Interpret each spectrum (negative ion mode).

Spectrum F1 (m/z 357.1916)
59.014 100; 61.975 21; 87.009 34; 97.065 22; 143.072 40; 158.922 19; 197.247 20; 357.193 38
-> Composition C18H29O7-; not identified further. Estimated probability 0.99. Retention 626 s. Collision energy 30.
Peak formulas, by exact mass: 59.014 = C2H3O2- | 87.009 = C3H3O3- | 97.065 = C6H9O- | 143.072 = C7H11O3- | 357.193 = C18H29O7- (precursor)

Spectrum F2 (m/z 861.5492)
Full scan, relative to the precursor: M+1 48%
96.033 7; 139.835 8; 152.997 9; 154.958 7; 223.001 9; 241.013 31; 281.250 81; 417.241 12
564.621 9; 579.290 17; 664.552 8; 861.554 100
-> Head-group and chain ions give phosphatidylinositol: PI 18:1_18:1, C45H83O13P, [M-H]-. Retention 626 s. Collision energy 30.
Peak formulas, by exact mass: 152.997 = C3H6O5P- | 223.001 = C6H8O7P- | 241.013 = C6H10O8P- | 417.241 = C21H38O6P- | 861.554 = C45H82O13P- (precursor)

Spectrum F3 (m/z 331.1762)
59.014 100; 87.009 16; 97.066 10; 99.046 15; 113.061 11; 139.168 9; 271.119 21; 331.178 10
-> Composition C16H27O7-; not identified further. Estimated probability 0.98. Retention 626 s. Collision energy 30.
Peak formulas, by exact mass: 59.014 = C2H3O2- | 87.009 = C3H3O3- | 97.066 = C6H9O- | 99.046 = C5H7O2- | 113.061 = C6H9O2- | 271.119 = C13H19O6- (loss of C3H8O) | 331.178 = C16H27O7- (precursor)

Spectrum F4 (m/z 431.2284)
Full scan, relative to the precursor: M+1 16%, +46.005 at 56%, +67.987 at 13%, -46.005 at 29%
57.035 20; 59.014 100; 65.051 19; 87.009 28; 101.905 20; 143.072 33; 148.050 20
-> Composition C21H35O9-; not identified further. Estimated probability 0.97. Retention 629 s. Collision energy 30.
Peak formulas, by exact mass: 57.035 = C3H5O- | 59.014 = C2H3O2- | 87.009 = C3H3O3- | 143.072 = C7H11O3-

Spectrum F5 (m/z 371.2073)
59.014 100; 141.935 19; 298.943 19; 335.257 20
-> Composition C19H31O7-; not identified further. Estimated probability 0.95. Retention 628 s. Collision energy 30.
Peak formulas, by exact mass: 59.014 = C2H3O2-

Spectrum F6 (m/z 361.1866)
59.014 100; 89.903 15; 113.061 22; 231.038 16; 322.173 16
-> Composition C17H29O8-; not identified further. Estimated probability 0.94. Retention 626 s. Collision energy 30.
Peak formulas, by exact mass: 59.014 = C2H3O2- | 113.061 = C6H9O2-

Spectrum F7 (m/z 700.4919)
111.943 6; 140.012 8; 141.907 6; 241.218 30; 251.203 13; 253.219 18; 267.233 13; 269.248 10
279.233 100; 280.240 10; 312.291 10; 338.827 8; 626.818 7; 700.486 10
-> Best ion formula, uncertain: C38H71NO8P-. Retention 627 s. Collision energy 30.
Peak formulas, by exact mass: 140.012 = C2H7NO4P- | 241.218 = C15H29O2- | 251.203 = C16H27O2- | 267.233 = C17H31O2- | 269.248 = C17H33O2- | 279.233 = C18H31O2- | 312.291 = C19H38NO2- | 700.486 = C38H71NO8P- (precursor)

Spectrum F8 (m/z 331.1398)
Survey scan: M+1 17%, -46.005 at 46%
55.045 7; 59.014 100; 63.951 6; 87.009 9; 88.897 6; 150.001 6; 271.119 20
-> Composition C15H23O8-; not identified further. Estimated probability 0.99. Retention 629 s. Collision energy 30.
Peak formulas, by exact mass: 59.014 = C2H3O2- | 87.009 = C3H3O3- | 271.119 = C13H19O6- (loss of C2H4O2)

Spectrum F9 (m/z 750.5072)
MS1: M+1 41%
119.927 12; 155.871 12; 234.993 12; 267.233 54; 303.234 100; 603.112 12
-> C42H73NO8P-; most likely C42H74NO8P as [M-H]-. No structure assigned. Class: Glycerophospholipids. Estimated probability 0.91. Retention 627 s. Collision energy 30.
Peak formulas, by exact mass: 267.233 = C17H31O2- | 303.234 = C20H31O2-

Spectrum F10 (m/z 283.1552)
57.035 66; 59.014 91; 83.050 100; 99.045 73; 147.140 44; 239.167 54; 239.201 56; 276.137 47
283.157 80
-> Composition C15H23O5-; not identified further. Estimated probability 1.00. Retention 628 s. Collision energy 30.
Peak formulas, by exact mass: 57.035 = C3H5O- | 59.014 = C2H3O2- | 83.050 = C5H7O- | 99.045 = C5H7O2- | 283.157 = C15H23O5- (precursor)

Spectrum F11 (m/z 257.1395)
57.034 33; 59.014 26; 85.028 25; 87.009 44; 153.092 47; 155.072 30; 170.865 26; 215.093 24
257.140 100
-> Composition C13H21O5-; not identified further. Estimated probability 0.96. Retention 627 s. Collision energy 30.
Peak formulas, by exact mass: 57.034 = C3H5O- | 59.014 = C2H3O2- | 87.009 = C3H3O3- | 153.092 = C9H13O2- | 155.072 = C8H11O3- | 215.093 = C10H15O5- (loss of C3H6) | 257.140 = C13H21O5- (precursor)

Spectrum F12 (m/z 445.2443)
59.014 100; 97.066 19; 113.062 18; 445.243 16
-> Composition C22H37O9-; not identified further. Estimated probability 0.91. Retention 628 s. Collision energy 30.
Peak formulas, by exact mass: 59.014 = C2H3O2- | 97.066 = C6H9O- | 113.062 = C6H9O2- | 445.243 = C22H37O9- (precursor)

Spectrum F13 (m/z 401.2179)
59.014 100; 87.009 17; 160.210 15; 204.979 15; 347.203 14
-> Composition C20H33O8-; not identified further. Estimated probability 0.94. Retention 629 s. Collision energy 30.
Peak formulas, by exact mass: 59.014 = C2H3O2- | 87.009 = C3H3O3-

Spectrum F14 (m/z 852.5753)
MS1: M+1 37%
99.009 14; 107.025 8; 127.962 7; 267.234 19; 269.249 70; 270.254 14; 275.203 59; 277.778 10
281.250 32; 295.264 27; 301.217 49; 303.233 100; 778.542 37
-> phosphatidylcholine; PC 37:5; C45H80NO8P; [M+CH3COO]-. Retention 627 s. Collision energy 30.
Peak formulas, by exact mass: 99.009 = C4H3O3- | 269.249 = C17H33O2- | 275.203 = C18H27O2- | 281.250 = C18H33O2- | 295.264 = C19H35O2- | 301.217 = C20H29O2- | 303.233 = C20H31O2-

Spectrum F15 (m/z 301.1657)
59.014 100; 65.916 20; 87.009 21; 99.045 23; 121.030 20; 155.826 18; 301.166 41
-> Composition C15H25O6-; not identified further. Estimated probability 0.99. Retention 627 s. Collision energy 30.
Peak formulas, by exact mass: 59.014 = C2H3O2- | 87.009 = C3H3O3- | 99.045 = C5H7O2- | 121.030 = C7H5O2- | 301.166 = C15H25O6- (precursor)

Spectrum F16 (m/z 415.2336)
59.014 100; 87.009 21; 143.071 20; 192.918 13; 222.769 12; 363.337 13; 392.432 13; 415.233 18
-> Composition C21H35O8-; not identified further. Estimated probability 0.98. Retention 627 s. Collision energy 30.
Peak formulas, by exact mass: 59.014 = C2H3O2- | 87.009 = C3H3O3- | 143.071 = C7H11O3- | 415.233 = C21H35O8- (precursor)

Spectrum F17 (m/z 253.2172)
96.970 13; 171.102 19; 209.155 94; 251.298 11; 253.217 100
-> Composition C16H29O2-; not identified further. May be an in-source fragment. Estimated probability 1.00. Retention 629 s. Collision energy 30.
Peak formulas, by exact mass: 209.155 = C13H21O2- (loss of C3H8) | 253.217 = C16H29O2- (precursor)

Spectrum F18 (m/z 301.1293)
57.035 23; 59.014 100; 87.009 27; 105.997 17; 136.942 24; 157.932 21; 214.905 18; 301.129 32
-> Composition C14H21O7-; not identified further. Estimated probability 0.98. Retention 629 s. Collision energy 30.
Peak formulas, by exact mass: 57.035 = C3H5O- | 59.014 = C2H3O2- | 87.009 = C3H3O3- | 301.129 = C14H21O7- (precursor)

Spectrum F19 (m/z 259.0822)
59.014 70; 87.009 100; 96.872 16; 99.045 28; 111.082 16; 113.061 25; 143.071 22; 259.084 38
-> Composition C11H15O7-; not identified further. Estimated probability 0.99. Retention 629 s. Collision energy 30.
Peak formulas, by exact mass: 59.014 = C2H3O2- | 87.009 = C3H3O3- | 99.045 = C5H7O2- | 111.082 = C7H11O- | 113.061 = C6H9O2- | 143.071 = C7H11O3- | 259.084 = C11H15O7- (precursor)

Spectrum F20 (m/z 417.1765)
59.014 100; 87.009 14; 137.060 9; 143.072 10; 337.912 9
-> Composition C19H29O10-; not identified further. Estimated probability 0.92. Retention 628 s. Collision energy 30.
Peak formulas, by exact mass: 59.014 = C2H3O2- | 87.009 = C3H3O3- | 137.060 = C8H9O2- | 143.072 = C7H11O3-

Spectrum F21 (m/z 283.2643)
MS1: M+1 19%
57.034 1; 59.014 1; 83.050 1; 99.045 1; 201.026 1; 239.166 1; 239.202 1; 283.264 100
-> C18H35O2-; most likely C18H36O2 as [M-H]-. No structure assigned. Estimated probability 0.91. Retention 625 s. Collision energy 30.
Peak formulas, by exact mass: 57.034 = C3H5O- | 59.014 = C2H3O2- | 83.050 = C5H7O- | 99.045 = C5H7O2- | 239.202 = C15H27O2- (loss of C3H8) | 283.264 = C18H35O2- (precursor)

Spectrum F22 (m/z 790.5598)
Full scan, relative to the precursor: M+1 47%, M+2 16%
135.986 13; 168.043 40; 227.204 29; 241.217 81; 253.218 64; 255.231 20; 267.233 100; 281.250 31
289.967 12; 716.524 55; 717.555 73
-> [M+CH3COO]- of PC 15:0_17:1, C40H78NO8P (rule-based lipid annotation). Retention 626 s. Collision energy 30.
Peak formulas, by exact mass: 168.043 = C4H11NO4P- | 241.217 = C15H29O2- | 253.218 = C16H29O2- | 267.233 = C17H31O2- | 716.524 = C39H75NO8P- (loss of C3H6O2)

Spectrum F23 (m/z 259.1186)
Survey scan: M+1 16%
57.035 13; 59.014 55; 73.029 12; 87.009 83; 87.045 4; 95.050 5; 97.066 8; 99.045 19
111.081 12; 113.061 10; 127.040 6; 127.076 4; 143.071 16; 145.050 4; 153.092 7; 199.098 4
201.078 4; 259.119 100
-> Composition C12H19O6-; not identified further. Estimated probability 0.99. Retention 627 s. Collision energy 30.
Peak formulas, by exact mass: 57.035 = C3H5O- | 59.014 = C2H3O2- | 73.029 = C3H5O2- | 87.009 = C3H3O3- | 87.045 = C4H7O2- | 95.050 = C6H7O- | 97.066 = C6H9O- | 99.045 = C5H7O2- | 111.081 = C7H11O- | 113.061 = C6H9O2- | 127.040 = C6H7O3- | 127.076 = C7H11O2- | 143.071 = C7H11O3- | 145.050 = C6H9O4- | 153.092 = C9H13O2- | 199.098 = C10H15O4- (loss of C2H4O2) | 201.078 = C9H13O5- (loss of C3H6O) | 259.119 = C12H19O6- (precursor)

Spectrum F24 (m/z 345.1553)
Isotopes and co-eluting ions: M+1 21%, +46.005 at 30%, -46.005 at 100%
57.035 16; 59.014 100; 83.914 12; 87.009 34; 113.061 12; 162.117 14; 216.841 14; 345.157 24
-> Composition C16H25O8-; not identified further. Estimated probability 0.97. Retention 627 s. Collision energy 30.
Peak formulas, by exact mass: 57.035 = C3H5O- | 59.014 = C2H3O2- | 87.009 = C3H3O3- | 113.061 = C6H9O2- | 345.157 = C16H25O8- (precursor)

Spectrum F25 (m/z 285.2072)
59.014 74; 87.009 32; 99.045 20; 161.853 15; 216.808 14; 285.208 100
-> Composition C16H29O4-; not identified further. Estimated probability 0.94. Retention 626 s. Collision energy 30.
Peak formulas, by exact mass: 59.014 = C2H3O2- | 87.009 = C3H3O3- | 99.045 = C5H7O2- | 285.208 = C16H29O4- (precursor)

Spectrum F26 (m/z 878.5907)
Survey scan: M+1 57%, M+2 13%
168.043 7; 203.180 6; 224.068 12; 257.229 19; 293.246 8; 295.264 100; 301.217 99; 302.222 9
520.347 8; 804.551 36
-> Level 3: PC 19:1_20:5 | C47H82NO8P | [M+CH3COO]-. Double-bond positions are not determined. Retention 629 s. Collision energy 30.
Peak formulas, by exact mass: 168.043 = C4H11NO4P- | 203.180 = C15H23- | 224.068 = C11H12O5-• | 295.264 = C19H35O2- | 301.217 = C20H29O2-

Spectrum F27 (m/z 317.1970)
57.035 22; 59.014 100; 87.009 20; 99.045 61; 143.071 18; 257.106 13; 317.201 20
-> Composition C16H29O6-; not identified further. Estimated probability 0.98. Retention 626 s. Collision energy 30.
Peak formulas, by exact mass: 57.035 = C3H5O- | 59.014 = C2H3O2- | 87.009 = C3H3O3- | 99.045 = C5H7O2- | 143.071 = C7H11O3-

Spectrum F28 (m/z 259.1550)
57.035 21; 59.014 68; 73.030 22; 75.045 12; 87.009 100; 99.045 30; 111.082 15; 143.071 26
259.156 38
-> Composition C13H23O5-; not identified further. Estimated probability 1.00. Retention 625 s. Collision energy 30.
Peak formulas, by exact mass: 57.035 = C3H5O- | 59.014 = C2H3O2- | 73.030 = C3H5O2- | 75.045 = C3H7O2- | 87.009 = C3H3O3- | 99.045 = C5H7O2- | 111.082 = C7H11O- | 143.071 = C7H11O3- | 259.156 = C13H23O5- (precursor)

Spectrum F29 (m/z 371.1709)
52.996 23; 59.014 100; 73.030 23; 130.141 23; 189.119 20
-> Composition C18H27O8-; not identified further. Estimated probability 0.90. Retention 629 s. Collision energy 30.
Peak formulas, by exact mass: 59.014 = C2H3O2- | 73.030 = C3H5O2-

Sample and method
Sample origin: Caenorhabditis elegans
Instrument: Thermo Orbitrap ID-X Tribrid
Method: negative mode lipidomics, C18
Genotype: osm-8(dr170) mutant
Material: whole worms (day 1 adults)
Medium: NGM plates with OP50, 51 mM NaCl
Time: day 1 adult
Run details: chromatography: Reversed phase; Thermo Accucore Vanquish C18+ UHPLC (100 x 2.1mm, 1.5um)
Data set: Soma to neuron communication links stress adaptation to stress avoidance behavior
